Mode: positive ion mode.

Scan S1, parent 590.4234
mz 57.0702 intens 147 C4H9+
mz 71.0856 intens 403 C5H11+
mz 85.1012 intens 240 C6H13+
mz 87.0441 intens 154 C4H7O2+
mz 89.0596 intens 999
mz 121.0648 intens 215 C8H9O+
mz 133.0858 intens 604
mz 147.0802 intens 81 C10H11O+
mz 149.0963 intens 46 C10H13O+
mz 165.0910 intens 152 C10H13O2+
mz 177.1116 intens 104
mz 209.1173 intens 50 C12H17O3+
mz 247.2056 intens 248 C17H27O+
mz 291.2317 intens 307 C19H31O2+
-> Ion C31H60NO9+, likely [M+NH4]+ of C31H56O9; structure open. Class: Phenol ethers. Retention 7.8 min.
Structure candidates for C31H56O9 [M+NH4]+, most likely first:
  CCCCCCCCCc1ccc(OCCOCCOCCOCCOCCOCCOCCOCCO)cc1, p=0.42
  CCCCCCC(C)(C)c1ccc(OCCOCCOCCOCCOCCOCCOCCOCCO)cc1, p=0.07
  CCC(C)CCC(CC)c1ccc(OCCOCCOCCOCCOCCOCCOCCOCCO)cc1, p=0.03
  none of these, p=0.48

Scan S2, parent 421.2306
mz 146.9817 intens 999 C2H5NaO4P+
mz 203.0441 intens 210 C6H13NaO4P+
mz 221.0545 intens 302 C6H15NaO5P+
mz 321.1432 intens 778 C12H27NaO6P+
mz 421.2316 intens 815 precursor
-> Ion C18H39NaO7P+, likely [M+Na]+ of C18H39O7P; structure open. Class: Organic phosphoric acids and derivatives. Retention 7.4 min.
Structure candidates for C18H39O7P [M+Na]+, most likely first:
  Tri(butoxyethyl)phosphate, CCCCOCCOP(=O)(OCCOCCCC)OCCOCCCC, p=0.17
  none of these, p=0.83

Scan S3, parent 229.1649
mz 67.0687 intens 47
mz 70.9583 intens 50
mz 79.0639 intens 48
mz 101.1272 intens 51
mz 115.0868 intens 999 C5H11N2O+
mz 116.9517 intens 75
mz 117.9593 intens 74
mz 119.9752 intens 213
mz 134.9622 intens 78
mz 146.9553 intens 68
mz 163.9646 intens 116
mz 164.9668 intens 70
mz 164.9843 intens 351
mz 165.9622 intens 82
mz 187.9999 intens 230
mz 198.8962 intens 62
-> Ion formula C10H21N4O2+; adduct and structure open. Retention 7.6 min.

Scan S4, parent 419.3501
mz 69.0700 intens 420 C5H9+
mz 81.0699 intens 597 C6H9+
mz 95.0853 intens 303 C7H11+
mz 99.0804 intens 999 C6H11O+
mz 109.1012 intens 317 C8H13+
mz 113.0959 intens 198 C7H13O+
mz 115.0753 intens 223 C6H11O2+
mz 121.1013 intens 176 C9H13+
mz 127.1117 intens 225 C8H15O+
mz 135.1168 intens 276 C10H15+
mz 147.1168 intens 168 C11H15+
mz 149.1325 intens 340 C11H17+
mz 161.1322 intens 208 C12H17+
mz 163.1476 intens 160 C12H19+
mz 175.1481 intens 188 C13H19+
mz 215.1796 intens 237 C16H23+
mz 241.1949 intens 268
mz 255.2103 intens 750
mz 257.2261 intens 892 C19H29+
mz 273.2211 intens 872 C19H29O+
mz 383.3301 intens 579 C27H43O+ (loss of 2 H2O)
mz 401.3406 intens 512 C27H45O2+ (loss of H2O)
-> Ion formula C27H47O3+; adduct and structure open. Class: Steroids and steroid derivatives. Retention 7.7 min.

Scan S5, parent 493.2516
mz 71.0857 intens 45 C5H11+
mz 95.0854 intens 46 C7H11+
mz 176.9922 intens 562 C3H7NaO5P+
mz 195.0028 intens 999 C3H9NaO6P+
mz 269.0390 intens 51 C6H15NaO8P+
mz 299.2577 intens 777 C18H35O3+
mz 401.2058 intens 176 C18H35NaO6P+ (loss of C3H8O3)
mz 493.2505 intens 200 precursor
-> Lipid LPG 15:0 (C21H43O9P, [M+Na]+); chains and positions are not fixed. Retention 7.3 min.

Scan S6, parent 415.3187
mz 85.0647 intens 62
mz 113.0596 intens 86
mz 147.1167 intens 72 C11H15+
mz 159.1167 intens 46 C12H15+
mz 161.1322 intens 63 C12H17+
mz 255.2103 intens 999 C19H27+
mz 273.2208 intens 696 C19H29O+
mz 397.3092 intens 71
-> Level 3: related to the [M+H]+ ion of Tigogenin, CC1CCC2(OC1)OC1CC3C4CCC5CC(O)CCC5(C)C4CCC3(C)C1C2C, with -H2 (-2.0157 Da). Formula C27H42O3, [M+H]+. The formula is firmer than the structure. Retention 7.7 min.

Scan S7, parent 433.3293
mz 85.0647 intens 40 C5H9O+
mz 113.0596 intens 55 C6H9O2+
mz 255.2103 intens 623 C19H27+
mz 273.2208 intens 999 C19H29O+
mz 357.2780 intens 75 C24H37O2+ (loss of C3H8O2)
mz 415.3198 intens 167 C27H43O3+ (loss of H2O)
-> Ion formula C27H45O4+; adduct and structure open. Retention 7.7 min.

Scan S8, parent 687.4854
mz 57.0702 intens 149 C4H9+
mz 71.0856 intens 158 C5H11+
mz 73.0648 intens 57 C4H9O+
mz 85.1011 intens 175 C6H13+
mz 87.0440 intens 127 C4H7O2+
mz 89.0596 intens 999 C4H9O2+
mz 117.0909 intens 52 C6H13O2+
mz 133.0858 intens 380 C6H13O3+
mz 177.1123 intens 42 C8H17O4+
-> Ion formula C34H71O13+; adduct and structure open. Class: Organooxygen compounds. Retention 7.2 min.

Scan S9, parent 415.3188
mz 85.0648 intens 69 C5H9O+
mz 95.0855 intens 42 C7H11+
mz 113.0595 intens 107 C6H9O2+
mz 121.1013 intens 49 C9H13+
mz 135.1170 intens 51 C10H15+
mz 145.1010 intens 44 C11H13+
mz 147.1168 intens 104 C11H15+
mz 159.1172 intens 51 C12H15+
mz 161.1323 intens 79 C12H17+
mz 173.1327 intens 50 C13H17+
mz 215.1792 intens 42 C16H23+
mz 255.2104 intens 914 C19H27+
mz 273.2209 intens 999 C19H29O+
mz 397.3083 intens 75
mz 415.3202 intens 119 precursor
-> Ion formula C27H43O3+; adduct and structure open. Retention 7.4 min.

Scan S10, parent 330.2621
mz 69.0700 intens 81 C5H9+
mz 76.0393 intens 999 C2H6NO2+
mz 81.0699 intens 95 C6H9+
mz 83.0856 intens 146 C6H11+
mz 95.0855 intens 74 C7H11+
mz 97.1012 intens 94 C7H13+
mz 107.0857 intens 65 C8H11+
mz 121.1012 intens 110 C9H13+
mz 135.1165 intens 114 C10H15+
mz 219.2103 intens 97 C16H27+
mz 265.8875 intens 81
-> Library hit: 3-hydroxyhexadecanoyl glycine; C18H35NO4; [M+H]+; CCCCCCCCCCCCCC(O)CC(=O)NCC(=O)O. Chain isomers are possible. Compound class: Carboxylic acids and derivatives. Retention 7.3 min.

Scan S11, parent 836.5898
mz 71.0855 intens 167 C5H11+
mz 73.0647 intens 66 C4H9O+
mz 85.1011 intens 163 C6H13+
mz 87.0440 intens 166 C4H7O2+
mz 89.0596 intens 999 C4H9O2+
mz 117.0910 intens 61 C6H13O2+
mz 133.0858 intens 401 C6H13O3+
mz 177.1121 intens 54 C8H17O4+
-> Ion C40H86NO16+, likely [M+NH4]+ of C40H82O16; structure open. Class: Organooxygen compounds. Retention 7.1 min.
Structure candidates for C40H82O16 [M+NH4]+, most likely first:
  CCCCCCCCCCOCCOCCOCCOCCOCCOCCOCCOCCOCCOCCOCCOCCOCCOCCOCCO, p=0.48
  none of these, p=0.52

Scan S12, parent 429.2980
mz 85.0647 intens 69 C5H9O+
mz 97.0648 intens 118 C6H9O+
mz 113.0597 intens 76 C6H9O2+
mz 173.1325 intens 75 C13H17+
mz 251.1788 intens 42 C19H23+
mz 255.2104 intens 81 C19H27+
mz 269.1896 intens 999 C19H25O+
mz 353.2466 intens 143 C24H33O2+ (loss of C3H8O2)
mz 411.2883 intens 117 C27H39O3+ (loss of H2O)
-> Ion formula C27H41O4+; adduct and structure open. Class: Steroids and steroid derivatives. Retention 7.7 min.

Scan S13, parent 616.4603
mz 57.0702 intens 123 C4H9+
mz 71.0855 intens 165 C5H11+
mz 73.0648 intens 43 C4H9O+
mz 85.1011 intens 165 C6H13+
mz 87.0440 intens 81 C4H7O2+
mz 89.0596 intens 999 C4H9O2+
mz 133.0858 intens 519 C6H13O3+
mz 177.1120 intens 92 C8H17O4+
-> Ion C30H66NO11+, likely [M+NH4]+ of C30H62O11; structure open. Class: Organooxygen compounds. Retention 7.2 min.
Structure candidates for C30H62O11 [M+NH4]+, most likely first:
  CCCCCCCCCCOCCOCCOCCOCCOCCOCCOCCOCCOCCOCCO, p=0.46
  none of these, p=0.54

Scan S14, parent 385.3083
mz 80.9480 intens 158
mz 82.9452 intens 132
mz 93.0697 intens 214 C7H9+
mz 95.0856 intens 776 C7H11+
mz 109.1011 intens 327 C8H13+
mz 113.0706 intens 169
mz 121.1011 intens 775 C9H13+
mz 133.1018 intens 233 C10H13+
mz 135.1169 intens 999 C10H15+
mz 149.1322 intens 235 C11H17+
mz 161.1320 intens 209 C12H17+
mz 163.1484 intens 142 C12H19+
mz 181.1223 intens 222 C11H17O2+
mz 191.1797 intens 851 C14H23+
mz 195.1373 intens 175 C12H19O2+
mz 203.1804 intens 248
mz 215.1792 intens 175 C16H23+
mz 217.1951 intens 260 C16H25+
mz 230.8352 intens 150
mz 289.9816 intens 150
mz 297.8893 intens 186
mz 341.2139 intens 192
-> Ion formula C26H41O2+; adduct and structure open. Class: Steroids and steroid derivatives. Retention 7.7 min.
Structure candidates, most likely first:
  Obeticholic acid, CCC1C(O)C2C3CCC(C(C)CCC(=O)O)C3(C)CCC2C2(C)CCC(O)CC12 as [M+H-2H2O]+, p=0.30
  CC1(C)C2=CCC3C4(C)CCC(O)C(C)(C)C4CCC3(C)C2(C)CCC1C(=O)O as [M+H-H2O]+, p=0.05
  none of these, p=0.65

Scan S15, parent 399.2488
mz 55.0546 intens 460 C4H7+
mz 57.0702 intens 999 C4H9+
mz 59.0495 intens 121 C3H7O+
mz 83.0854 intens 403 C6H11+
mz 98.9839 intens 205 H4O4P+
mz 101.0960 intens 712 C6H13O+
mz 113.0708 intens 50
mz 137.0682 intens 67
mz 143.0103 intens 263 C2H8O5P+
mz 199.0729 intens 659 C6H16O5P+
mz 231.9607 intens 43
mz 299.1609 intens 45 C12H28O6P+
mz 357.1473 intens 175
mz 358.1484 intens 118
-> Tri(butoxyethyl)phosphate, C18H39O7P, [M+H]+, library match (level 2). SMILES CCCCOCCOP(=O)(OCCOCCCC)OCCOCCCC. Belongs to Organic acids and derivatives > Organic phosphoric acids and derivatives. Retention 7.4 min.

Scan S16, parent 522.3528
mz 86.0964 intens 114 C5H12N+
mz 104.1069 intens 795 C5H14NO+
mz 184.0732 intens 999 C5H15NO4P+
-> lysophosphatidylcholine; LPC 18:1; C26H52NO7P; [M+H]+. Retention 7.2 min.

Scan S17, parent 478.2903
mz 62.0604 intens 77 C2H8NO+
mz 86.0965 intens 63
mz 104.1073 intens 52
mz 219.0679 intens 56
mz 232.0761 intens 62
mz 306.2785 intens 238 C20H36NO+
mz 337.2734 intens 999 C21H37O3+
mz 409.1184 intens 62
mz 414.1242 intens 254
mz 432.1338 intens 253
mz 437.1432 intens 49
-> LPE 18:2, C23H44NO7P, [M+H]+; lysophosphatidylethanolamine by its class-specific fragments. Retention 7.0 min.

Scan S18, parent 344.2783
mz 69.0700 intens 54 C5H9+
mz 76.0393 intens 999 C2H6NO2+
mz 81.0699 intens 103 C6H9+
mz 83.0856 intens 142 C6H11+
mz 95.0856 intens 125 C7H11+
mz 97.1012 intens 118 C7H13+
mz 109.1011 intens 87 C8H13+
mz 111.1168 intens 41 C8H15+
mz 121.1011 intens 148 C9H13+
mz 135.1166 intens 114 C10H15+
mz 233.2254 intens 42 C17H29+
-> Ion formula C19H38NO4+; adduct and structure open. Class: Carboxylic acids and derivatives. Retention 7.6 min.

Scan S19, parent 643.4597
mz 57.0702 intens 141 C4H9+
mz 71.0855 intens 153 C5H11+
mz 73.0648 intens 43 C4H9O+
mz 85.1012 intens 166 C6H13+
mz 87.0442 intens 105 C4H7O2+
mz 89.0596 intens 999 C4H9O2+
mz 117.0910 intens 43 C6H13O2+
mz 133.0859 intens 346 C6H13O3+
-> Ion C32H67O12+, likely [M+H]+ of C32H66O12; structure open. Class: Organooxygen compounds. Retention 7.2 min.
Structure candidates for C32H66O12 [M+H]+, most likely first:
  CCCCCCCCCCOCCOCCOCCOCCOCCOCCOCCOCCOCCOCCOCCO, p=0.49
  none of these, p=0.51

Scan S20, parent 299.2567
mz 55.0545 intens 215 C4H7+
mz 57.0338 intens 215 C3H5O+
mz 57.0701 intens 292 C4H9+
mz 67.0543 intens 208 C5H7+
mz 69.0699 intens 740 C5H9+
mz 71.0855 intens 649 C5H11+
mz 81.0698 intens 647 C6H9+
mz 83.0854 intens 931 C6H11+
mz 95.0854 intens 784 C7H11+
mz 97.1011 intens 999 C7H13+
mz 99.0804 intens 735 C6H11O+
mz 109.1011 intens 583 C8H13+
mz 111.1168 intens 371 C8H15+
mz 121.1011 intens 196 C9H13+
mz 123.1167 intens 369 C9H15+
mz 135.1167 intens 187 C10H15+
mz 137.1324 intens 195 C10H17+
mz 147.1168 intens 177 C11H15+
mz 149.1325 intens 247 C11H17+
mz 151.1481 intens 158 C11H19+
mz 161.1324 intens 179 C12H17+
mz 163.1479 intens 170 C12H19+
-> Ion formula C18H35O3+; adduct and structure open. Retention 7.8 min.

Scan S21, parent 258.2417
mz 57.0702 intens 45 C4H9+
mz 62.0603 intens 68 C2H8NO+
mz 72.0444 intens 57 C3H6NO+
mz 189.0165 intens 54
mz 212.2371 intens 59 C14H30N+ (loss of CH2O2)
mz 230.2476 intens 999 C14H32NO+ (loss of CO)
mz 240.2318 intens 375 C15H30NO+ (loss of H2O)
mz 258.2425 intens 360 precursor
-> Ion C15H32NO2+, likely [M+H]+ of C15H31NO2; structure open. Class: Carboxylic acids and derivatives. Retention 7.2 min.
Structure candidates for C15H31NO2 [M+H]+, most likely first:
  CCCCCCCCCCCCN(C=O)CCO (in silico), p=0.20
  none of these, p=0.80

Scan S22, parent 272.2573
mz 57.0702 intens 77 C4H9+
mz 62.0603 intens 999 C2H8NO+
mz 71.0856 intens 53 C5H11+
mz 85.1012 intens 52 C6H13+
mz 87.0438 intens 49 C4H7O2+
mz 95.0854 intens 61 C7H11+
mz 109.1012 intens 40 C8H13+
mz 113.0711 intens 95
mz 212.2370 intens 107 C14H30N+ (loss of C2H4O2)
mz 230.2476 intens 789 C14H32NO+ (loss of C2H2O)
mz 254.2477 intens 197 C16H32NO+ (loss of H2O)
mz 255.2318 intens 146 C16H31O2+ (loss of NH3)
mz 272.2581 intens 271 precursor
-> [M+H]+ of NAE 14:0, C16H33NO2 (rule-based lipid annotation). Retention 7.3 min.

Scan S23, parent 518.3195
mz 86.0964 intens 184 C5H12N+
mz 89.0596 intens 47
mz 104.1069 intens 999 C5H14NO+
mz 146.9817 intens 280 C2H5NaO4P+
mz 313.2742 intens 161 C19H37O3+
mz 459.2475 intens 712 C21H41NaO7P+ (loss of C3H9N)
-> [M+Na]+ of LPC 16:0, C24H50NO7P; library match, given at the level the spectrum supports. Class: lysophosphatidylcholine. Retention 7.0 min.

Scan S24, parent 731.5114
mz 57.0702 intens 159 C4H9+
mz 71.0856 intens 175 C5H11+
mz 73.0647 intens 59 C4H9O+
mz 85.1011 intens 179 C6H13+
mz 87.0440 intens 145 C4H7O2+
mz 89.0596 intens 999 C4H9O2+
mz 117.0912 intens 42 C6H13O2+
mz 133.0858 intens 390 C6H13O3+
mz 177.1118 intens 51 C8H17O4+
-> Ion formula C36H75O14+; adduct and structure open. Class: Organooxygen compounds. Retention 7.2 min.

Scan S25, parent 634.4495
mz 57.0702 intens 125 C4H9+ from *CCCC
mz 71.0855 intens 330 C5H11+ from *CCCCC
mz 85.1010 intens 211 C6H13+ from *CCCCCC
mz 87.0440 intens 162 C4H7O2+
mz 89.0596 intens 999 C4H9O2+ from *CCOCCO
mz 121.0646 intens 170 C8H9O+
mz 131.0703 intens 53 C6H11O3+
mz 133.0858 intens 554 C6H13O3+ from *CCOCCOCCO
mz 147.0809 intens 77 C10H11O+
mz 165.0909 intens 116 C10H13O2+
mz 177.1120 intens 70 C8H17O4+ from *CCOCCOCCOCCO
mz 247.2054 intens 245 C17H27O+ from *CCOc1ccc(CCCCCCCCC)cc1
mz 291.2311 intens 268 C19H31O2+ from *CCOCCOc1ccc(CCCCCCCCC)cc1
-> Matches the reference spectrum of Nonoxynol-9. Formula C33H60O10, ion [M+NH4]+, structure CCCCCCCCCc1ccc(OCCOCCOCCOCCOCCOCCOCCOCCOCCO)cc1. Compound class: Benzenoids / Phenol ethers. Retention 7.8 min.

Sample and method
Source: Equus quagga boehmi
MS platform: Q Exactive
Sample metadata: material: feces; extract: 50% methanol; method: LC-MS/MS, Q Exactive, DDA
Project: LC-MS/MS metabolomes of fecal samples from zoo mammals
